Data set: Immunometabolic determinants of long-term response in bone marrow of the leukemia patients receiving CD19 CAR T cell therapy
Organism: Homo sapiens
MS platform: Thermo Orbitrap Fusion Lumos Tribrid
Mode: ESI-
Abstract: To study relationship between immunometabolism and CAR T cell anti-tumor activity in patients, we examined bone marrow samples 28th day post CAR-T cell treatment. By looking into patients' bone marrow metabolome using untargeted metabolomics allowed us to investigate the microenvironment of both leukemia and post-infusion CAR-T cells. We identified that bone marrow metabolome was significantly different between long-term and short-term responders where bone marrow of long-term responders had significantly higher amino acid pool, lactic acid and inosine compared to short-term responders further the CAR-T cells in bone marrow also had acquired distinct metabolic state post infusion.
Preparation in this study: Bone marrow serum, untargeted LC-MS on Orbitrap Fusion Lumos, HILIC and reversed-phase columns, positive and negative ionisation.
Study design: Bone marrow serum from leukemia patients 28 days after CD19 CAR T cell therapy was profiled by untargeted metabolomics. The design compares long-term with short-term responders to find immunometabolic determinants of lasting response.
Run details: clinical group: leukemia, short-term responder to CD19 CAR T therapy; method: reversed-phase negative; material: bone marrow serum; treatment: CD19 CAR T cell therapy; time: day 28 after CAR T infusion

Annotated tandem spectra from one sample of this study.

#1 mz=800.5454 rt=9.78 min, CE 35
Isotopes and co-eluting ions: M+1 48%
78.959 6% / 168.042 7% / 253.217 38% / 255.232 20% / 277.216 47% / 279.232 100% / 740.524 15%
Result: phosphatidylcholine; PC 34:3; C42H78NO8P; [M+HCOO]-.
Fragment ions: 78.959 O3P-; 168.042 C4H11NO4P-; 253.217 C16H29O2-; 255.232 C16H31O2-; 277.216 C18H29O2-; 279.232 C18H31O2-

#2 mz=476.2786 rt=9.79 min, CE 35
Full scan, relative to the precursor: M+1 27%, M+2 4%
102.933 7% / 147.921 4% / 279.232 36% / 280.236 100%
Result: Level 3: LPE 18:2 | C23H44NO7P | [M-H]-.
Fragment ions: 279.232 C18H31O2- loss of C5H12NO5P

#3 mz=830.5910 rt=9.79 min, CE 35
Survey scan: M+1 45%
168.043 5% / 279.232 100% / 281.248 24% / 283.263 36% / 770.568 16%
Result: Lipid: PC 36:2 (C44H84NO8P, [M+HCOO]-).
Fragment ions: 168.043 C4H11NO4P-; 279.232 C18H31O2-; 281.248 C18H33O2-; 283.263 C18H35O2-; 770.568 C43H81NO8P- loss of C2H4O2

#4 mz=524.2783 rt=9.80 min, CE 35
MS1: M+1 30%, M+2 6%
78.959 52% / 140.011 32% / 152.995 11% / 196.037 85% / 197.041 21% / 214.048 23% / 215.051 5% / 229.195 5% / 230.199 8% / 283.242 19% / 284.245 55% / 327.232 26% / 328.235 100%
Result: lysophosphatidylethanolamine; LPE 22:6; C27H44NO7P; [M-H]-.
Fragment ions: 78.959 O3P-; 140.011 C2H7NO4P-; 152.995 C3H6O5P-; 196.037 C5H11NO5P-; 214.048 C5H13NO6P-; 229.195 C17H25-; 283.242 C21H31-; 327.232 C22H31O2- loss of C5H12NO5P

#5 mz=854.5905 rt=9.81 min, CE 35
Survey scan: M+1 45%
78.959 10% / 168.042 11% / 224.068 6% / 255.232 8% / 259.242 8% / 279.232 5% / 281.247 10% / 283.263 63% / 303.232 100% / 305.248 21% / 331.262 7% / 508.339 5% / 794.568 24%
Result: Level 3: PC 18:0_20:4 | C46H84NO8P | [M+HCOO]-.
Fragment ions: 78.959 O3P-; 168.042 C4H11NO4P-; 224.068 C7H15NO5P-; 255.232 C16H31O2-; 259.242 C19H31-; 279.232 C18H31O2-; 281.247 C18H33O2-; 283.263 C18H35O2-; 303.232 C20H31O2-; 305.248 C20H33O2-; 331.262 C22H35O2-; 508.339 C25H51NO7P-; 794.568 C45H81NO8P- loss of C2H4O2
